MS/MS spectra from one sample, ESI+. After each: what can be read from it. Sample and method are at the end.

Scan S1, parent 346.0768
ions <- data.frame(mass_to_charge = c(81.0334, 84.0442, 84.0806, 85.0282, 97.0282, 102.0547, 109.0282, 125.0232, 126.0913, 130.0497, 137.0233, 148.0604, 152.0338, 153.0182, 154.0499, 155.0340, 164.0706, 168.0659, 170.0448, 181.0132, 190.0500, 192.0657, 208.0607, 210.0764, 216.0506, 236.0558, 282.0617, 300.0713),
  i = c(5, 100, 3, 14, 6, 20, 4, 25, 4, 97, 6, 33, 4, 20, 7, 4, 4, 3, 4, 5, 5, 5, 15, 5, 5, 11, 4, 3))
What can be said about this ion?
Tentative composition C13H16NO10+. Class: Carboxylic acids and derivatives. (p = 0.89). It comes off at 90 s.
Fragment ions: m/z 236.0558 C11H10NO5+; m/z 216.0506 C8H10NO6+; m/z 210.0764 C10H12NO4+; m/z 208.0607 C10H10NO4+; m/z 192.0657 C10H10NO3+; m/z 190.0500 C10H8NO3+; m/z 181.0132 C8H5O5+; m/z 155.0340 C7H7O4+; m/z 154.0499 C7H8NO3+; m/z 153.0182 C7H5O4+; m/z 152.0338 C7H6NO3+; m/z 148.0604 C5H10NO4+; m/z 137.0233 C7H5O3+; m/z 130.0497 C5H8NO3+; m/z 125.0232 C6H5O3+; m/z 109.0282 C6H5O2+; m/z 102.0547 C4H8NO2+; m/z 97.0282 C5H5O2+; m/z 85.0282 C4H5O2+; m/z 84.0442 C4H6NO+; m/z 81.0334 C5H5O+

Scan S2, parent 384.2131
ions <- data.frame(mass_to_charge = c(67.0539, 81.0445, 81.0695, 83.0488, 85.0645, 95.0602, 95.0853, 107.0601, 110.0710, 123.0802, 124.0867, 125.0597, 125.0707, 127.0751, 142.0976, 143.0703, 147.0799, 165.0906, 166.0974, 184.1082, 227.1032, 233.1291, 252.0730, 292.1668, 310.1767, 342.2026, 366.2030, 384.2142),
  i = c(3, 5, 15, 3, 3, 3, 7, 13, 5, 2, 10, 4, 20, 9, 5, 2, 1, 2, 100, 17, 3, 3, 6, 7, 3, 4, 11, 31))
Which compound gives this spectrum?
Ion C18H30N3O6+, likely [M+H]+ of C18H29N3O6; structure open. (p = 0.97). It comes off at 91 s.
Fragment ions: m/z 384.2142 C18H30N3O6+ (precursor); m/z 366.2030 C18H28N3O5+; m/z 184.1082 C8H14N3O2+; m/z 166.0974 C8H12N3O+; m/z 142.0976 C6H12N3O+; m/z 127.0751 C7H11O2+; m/z 125.0707 C6H9N2O+; m/z 124.0867 C6H10N3+; m/z 110.0710 C5H8N3+; m/z 107.0601 C6H7N2+; m/z 95.0853 C7H11+; m/z 81.0695 C6H9+; m/z 81.0445 C4H5N2+

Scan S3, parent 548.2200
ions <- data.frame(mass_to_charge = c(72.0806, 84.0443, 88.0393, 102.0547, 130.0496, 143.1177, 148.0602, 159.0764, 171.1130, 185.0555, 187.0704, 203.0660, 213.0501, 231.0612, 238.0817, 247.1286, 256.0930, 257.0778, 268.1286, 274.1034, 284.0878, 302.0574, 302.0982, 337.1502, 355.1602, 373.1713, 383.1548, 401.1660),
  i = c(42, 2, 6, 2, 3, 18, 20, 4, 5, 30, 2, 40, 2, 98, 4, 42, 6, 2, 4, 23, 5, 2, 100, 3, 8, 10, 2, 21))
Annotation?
Ion C21H34N5O12+, likely [M+H]+ of C21H33N5O12; structure open. Class: Polypeptides. (p = 1.00). It comes off at 93 s.
Chance of each structure for C21H33N5O12 [M+H]+: CC(NC(=O)C(CC(=O)O)NC(=O)C(N)CC(=O)O)C(=O)NC(C(=O)NC(CCC(=O)O)C(=O)O)C(C)C (in silico): 16%; something else: 84%
Fragment ions: m/z 302.0982 C11H16N3O7+; m/z 284.0878 C11H14N3O6+; m/z 274.1034 C10H16N3O6+; m/z 256.0930 C10H14N3O5+; m/z 247.1286 C10H19N2O5+; m/z 238.0817 C10H12N3O4+; m/z 231.0612 C8H11N2O6+; m/z 203.0660 C7H11N2O5+; m/z 185.0555 C7H9N2O4+; m/z 171.1130 C8H15N2O2+; m/z 159.0764 C6H11N2O3+; m/z 148.0602 C5H10NO4+; m/z 143.1177 C7H15N2O+; m/z 88.0393 C3H6NO2+; m/z 72.0806 C4H10N+

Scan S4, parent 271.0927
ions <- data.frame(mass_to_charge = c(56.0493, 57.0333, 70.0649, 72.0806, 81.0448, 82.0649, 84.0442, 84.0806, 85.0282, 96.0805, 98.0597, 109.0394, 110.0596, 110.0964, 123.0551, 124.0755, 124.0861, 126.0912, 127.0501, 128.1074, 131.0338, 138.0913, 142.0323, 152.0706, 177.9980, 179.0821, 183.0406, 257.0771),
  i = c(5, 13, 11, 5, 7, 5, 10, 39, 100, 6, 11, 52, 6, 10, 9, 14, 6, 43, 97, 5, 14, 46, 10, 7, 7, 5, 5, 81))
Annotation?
Composition C11H15N2O6+; not identified further. (p = 0.98). It comes off at 97 s.
Fragment ions: m/z 257.0771 C10H13N2O6+; m/z 183.0406 C7H7N2O4+; m/z 179.0821 C9H11N2O2+; m/z 152.0706 C8H10NO2+; m/z 138.0913 C8H12NO+; m/z 131.0338 C5H7O4+; m/z 127.0501 C5H7N2O2+; m/z 126.0912 C7H12NO+; m/z 124.0755 C7H10NO+; m/z 123.0551 C6H7N2O+; m/z 110.0964 C7H12N+; m/z 110.0596 C6H8NO+; m/z 109.0394 C5H5N2O+; m/z 98.0597 C5H8NO+; m/z 96.0805 C6H10N+; m/z 85.0282 C4H5O2+; m/z 84.0806 C5H10N+; m/z 84.0442 C4H6NO+; m/z 82.0649 C5H8N+; m/z 81.0448 C4H5N2+; m/z 72.0806 C4H10N+; m/z 70.0649 C4H8N+; m/z 57.0333 C3H5O+; m/z 56.0493 C3H6N+

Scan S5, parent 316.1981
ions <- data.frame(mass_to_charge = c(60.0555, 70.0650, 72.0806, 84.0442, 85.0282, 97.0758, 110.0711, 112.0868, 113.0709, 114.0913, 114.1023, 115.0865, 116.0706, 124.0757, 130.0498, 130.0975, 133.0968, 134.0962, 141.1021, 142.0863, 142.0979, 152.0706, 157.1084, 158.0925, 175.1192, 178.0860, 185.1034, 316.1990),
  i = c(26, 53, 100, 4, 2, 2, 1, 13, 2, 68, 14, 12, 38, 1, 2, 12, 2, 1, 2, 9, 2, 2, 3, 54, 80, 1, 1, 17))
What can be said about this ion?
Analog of Arg-C5:0 (CCCCC(=O)NC(CCCNC(=N)N)C(=O)O); mass difference +57.0215, +C2H3NO. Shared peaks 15, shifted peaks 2. That gives C13H25N5O4 ([M+H]+). The link is tentative. It comes off at 102 s.
Fragment ions: m/z 316.1990 C13H26N5O4+ (precursor); m/z 175.1192 C6H15N4O2+; m/z 158.0925 C6H12N3O2+; m/z 157.1084 C6H13N4O+; m/z 142.0863 C7H12NO2+; m/z 141.1021 C7H13N2O+; m/z 133.0968 C5H13N2O2+; m/z 130.0975 C5H12N3O+; m/z 116.0706 C5H10NO2+; m/z 115.0865 C5H11N2O+; m/z 114.1023 C5H12N3+; m/z 114.0913 C6H12NO+; m/z 113.0709 C5H9N2O+; m/z 112.0868 C5H10N3+; m/z 97.0758 C5H9N2+; m/z 72.0806 C4H10N+; m/z 70.0650 C4H8N+

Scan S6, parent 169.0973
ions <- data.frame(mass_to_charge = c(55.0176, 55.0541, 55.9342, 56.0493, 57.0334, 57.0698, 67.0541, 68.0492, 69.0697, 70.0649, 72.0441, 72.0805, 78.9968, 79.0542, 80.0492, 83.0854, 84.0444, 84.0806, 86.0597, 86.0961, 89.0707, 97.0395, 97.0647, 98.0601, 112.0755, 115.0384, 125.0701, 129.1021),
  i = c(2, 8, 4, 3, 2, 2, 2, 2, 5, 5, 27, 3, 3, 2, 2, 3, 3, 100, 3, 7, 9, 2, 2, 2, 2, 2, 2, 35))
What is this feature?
Composition C8H13N2O2+; not identified further. (p = 0.99). It comes off at 106 s.
Chance of each structure for C8H12N2O2 [M+H]+: Hexamethylene diisocyanate, O=C=NCCCCCCN=C=O: 17%; something else: 83%
Fragment ions: m/z 89.0707 C3H9N2O+; m/z 86.0961 C5H12N+; m/z 84.0806 C5H10N+; m/z 72.0441 C3H6NO+; m/z 70.0649 C4H8N+; m/z 69.0697 C5H9+; m/z 55.0541 C4H7+

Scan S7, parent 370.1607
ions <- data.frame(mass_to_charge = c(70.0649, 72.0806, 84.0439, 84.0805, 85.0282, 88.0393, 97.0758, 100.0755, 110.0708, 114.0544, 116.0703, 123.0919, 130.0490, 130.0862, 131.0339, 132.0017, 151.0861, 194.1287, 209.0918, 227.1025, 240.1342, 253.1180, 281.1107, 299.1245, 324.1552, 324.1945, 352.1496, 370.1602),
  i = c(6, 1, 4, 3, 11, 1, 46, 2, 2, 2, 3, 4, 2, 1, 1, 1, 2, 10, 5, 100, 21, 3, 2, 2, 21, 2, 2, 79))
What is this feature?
Tentative composition C16H24N3O7+. Class: Carboxylic acids and derivatives. (p = 0.81). It comes off at 107 s.
Fragment ions: m/z 370.1602 C16H24N3O7+ (precursor); m/z 324.1552 C15H22N3O5+; m/z 240.1342 C11H18N3O3+; m/z 227.1025 C10H15N2O4+; m/z 209.0918 C10H13N2O3+; m/z 194.1287 C10H16N3O+; m/z 97.0758 C5H9N2+; m/z 85.0282 C4H5O2+; m/z 84.0439 C4H6NO+; m/z 70.0649 C4H8N+

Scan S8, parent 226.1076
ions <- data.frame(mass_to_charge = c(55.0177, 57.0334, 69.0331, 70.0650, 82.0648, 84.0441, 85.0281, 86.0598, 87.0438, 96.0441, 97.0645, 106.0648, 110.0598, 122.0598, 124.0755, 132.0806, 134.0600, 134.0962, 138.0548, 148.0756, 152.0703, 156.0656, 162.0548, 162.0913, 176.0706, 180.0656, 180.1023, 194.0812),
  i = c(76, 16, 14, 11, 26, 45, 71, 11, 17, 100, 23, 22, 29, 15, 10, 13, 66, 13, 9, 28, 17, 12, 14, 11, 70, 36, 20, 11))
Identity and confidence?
Ion C11H16NO4+, likely [M+H]+ of C11H15NO4; structure open. (p = 0.72). It comes off at 109 s.
Fragment ions: m/z 194.0812 C10H12NO3+; m/z 180.1023 C10H14NO2+; m/z 180.0656 C9H10NO3+; m/z 176.0706 C10H10NO2+; m/z 162.0913 C10H12NO+; m/z 162.0548 C9H8NO2+; m/z 156.0656 C7H10NO3+; m/z 152.0703 C8H10NO2+; m/z 148.0756 C9H10NO+; m/z 138.0548 C7H8NO2+; m/z 134.0962 C9H12N+; m/z 134.0600 C8H8NO+; m/z 132.0806 C9H10N+; m/z 124.0755 C7H10NO+; m/z 122.0598 C7H8NO+; m/z 110.0598 C6H8NO+; m/z 106.0648 C7H8N+; m/z 97.0645 C6H9O+; m/z 96.0441 C5H6NO+; m/z 87.0438 C4H7O2+; m/z 86.0598 C4H8NO+; m/z 85.0281 C4H5O2+; m/z 84.0441 C4H6NO+; m/z 82.0648 C5H8N+; m/z 70.0650 C4H8N+; m/z 69.0331 C4H5O+; m/z 57.0334 C3H5O+; m/z 55.0177 C3H3O+

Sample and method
Source: Amycolatopsis japonicum
Mass spectrometer: Orbitrap ID-X
Study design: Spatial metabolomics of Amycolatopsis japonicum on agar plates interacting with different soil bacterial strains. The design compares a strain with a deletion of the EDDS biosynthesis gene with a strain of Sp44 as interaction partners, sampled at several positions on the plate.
Preparation in this study: Agar plate cultures sampled spatially; non-targeted LC-MS/MS on Orbitrap ID-X.
Setting: agar plate
Title: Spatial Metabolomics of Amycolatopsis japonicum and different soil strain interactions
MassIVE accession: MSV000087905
